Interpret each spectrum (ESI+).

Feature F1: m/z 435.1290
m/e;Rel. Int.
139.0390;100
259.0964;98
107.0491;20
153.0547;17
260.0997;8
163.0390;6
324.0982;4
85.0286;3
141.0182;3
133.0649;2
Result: Assigned ions: 259.0964 C15H15O4+, 153.0547 C8H9O3+, 139.0390 C7H7O3+, 107.0491 C7H7O+. Likely formula C21H22O10 ([M+H]+, ion C21H23O10+). (p = 0.91). Retention time: 3.0 min.

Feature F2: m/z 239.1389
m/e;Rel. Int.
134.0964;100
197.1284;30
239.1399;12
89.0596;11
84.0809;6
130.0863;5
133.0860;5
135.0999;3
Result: Main product ions: 197.1284 C10H17N2O2+, 134.0964 C9H12N+, 84.0809 C5H10N+. Tentative composition C12H19N2O3+. Likely class: Carboxylic acids and derivatives. (p = 0.72). Retention time: 3.0 min.
Ranked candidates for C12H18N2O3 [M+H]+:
- 17% CC(=O)NC(CCCCn1cccc1)C(=O)O (in silico)
- 83% something else

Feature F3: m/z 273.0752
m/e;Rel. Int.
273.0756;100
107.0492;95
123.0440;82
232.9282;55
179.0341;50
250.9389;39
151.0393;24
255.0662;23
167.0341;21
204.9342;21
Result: Likely formula C15H12O5 ([M+H]+, ion C15H13O5+). Likely class: Isoflavonoids. (p = 0.95). Retention time: 3.0 min.
Ranked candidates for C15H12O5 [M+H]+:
- 59% BIDD:ER0071, O=C1c2c(O)cc(O)cc2OCC1c1ccc(O)cc1
- 4% 6-Hydroxydihydrodaidzein, O=C1c2cc(O)c(O)cc2OCC1c1ccc(O)cc1
- 37% something else
